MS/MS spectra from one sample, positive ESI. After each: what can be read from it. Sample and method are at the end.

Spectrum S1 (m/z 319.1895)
165.0910	100	C10H13O2+
203.1067	24	C13H15O2+
283.1682	24	C19H23O2+ loss of 2 H2O
301.1791	22	C19H25O3+ loss of H2O
149.0963	10	C10H13O+
177.0912	10	C11H13O2+
319.1917	10	precursor
189.0905	7	C12H13O2+
93.0699	7	C7H9+
273.2210	7
187.1478	7	C14H19+
109.1011	6	C8H13+
193.1227	6	C12H17O2+
81.0700	6	C6H9+
147.1166	6	C11H15+
133.1016	6	C10H13+
107.0855	5	C8H11+
125.0961	5	C8H13O+
205.1222	5	C13H17O2+
191.1064	5	C12H15O2+
121.1015	4	C9H13+
123.1172	4	C9H15+
137.0965	3
255.1739	3
Best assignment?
Ion formula C19H27O4+; adduct and structure open. Eluted at 4.9 min.

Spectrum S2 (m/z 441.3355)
441.3365	100	precursor
159.1172	46	C12H15+
81.0699	46	C6H9+
95.0855	43	C7H11+
109.1012	42	C8H13+
149.0963	35	C10H13O+
107.0854	33	C8H11+
145.1011	31	C11H13+
423.3257	30
161.1327	30	C12H17+
133.1013	25	C10H13+
121.1011	24	C9H13+
147.1164	21	C11H15+
135.1169	14	C10H15+
119.0856	13	C9H11+
149.1324	13	C11H17+
213.1632	13
93.0697	11	C7H9+
201.1638	11	C15H21+
175.1478	10	C13H19+
123.1167	10	C9H15+
69.0703	9	C5H9+
281.2256	9
199.1483	9	C15H19+
151.1116	9	C10H15O+
105.0694	9	C8H9+
125.0957	8	C8H13O+
83.0857	8	C6H11+
What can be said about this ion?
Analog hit: Trametenolic acid | CC(C)=CCCC(C(=O)O)C1CCC2(C)C3=C(CCC12C)C1(C)CCC(O)C(C)(C)C1CC3 | [M+H-H2O]+ | delta +1.9793 | +O -CH2. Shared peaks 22, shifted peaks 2. That gives C29H45O3+. The link is tentative. Eluted at 4.9 min.

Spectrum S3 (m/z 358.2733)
341.2471	100	C23H33O2+ loss of NH3
317.2466	68	C21H33O2+ loss of C2H3N
149.1324	55	C11H17+
107.0855	44	C8H11+
145.1015	42	C11H13+
135.1171	40	C10H15+
185.1318	37	C14H17+
147.1170	37	C11H15+
199.1478	34	C15H19+
81.0701	32	C6H9+
133.1012	32	C10H13+
93.0698	32	C7H9+
95.0856	30	C7H11+
159.1169	28	C12H15+
121.1012	24	C9H13+
119.0854	23	C9H11+
105.0699	23	C8H9+
161.1324	23	C12H17+
201.1633	23	C15H21+
109.1014	22	C8H13+
213.1642	19	C16H21+
131.0852	18	C10H11+
335.1895	18
67.0545	18	C5H7+
173.1327	9	C13H17+
151.1120	9	C10H15O+
163.1116	9	C11H15O+
207.1379	9	C13H19O2+
What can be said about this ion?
Tentative composition C23H36NO2+. Eluted at 4.9 min.

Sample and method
Species: Rattus norvegicus
Instrument: maXis
Preparation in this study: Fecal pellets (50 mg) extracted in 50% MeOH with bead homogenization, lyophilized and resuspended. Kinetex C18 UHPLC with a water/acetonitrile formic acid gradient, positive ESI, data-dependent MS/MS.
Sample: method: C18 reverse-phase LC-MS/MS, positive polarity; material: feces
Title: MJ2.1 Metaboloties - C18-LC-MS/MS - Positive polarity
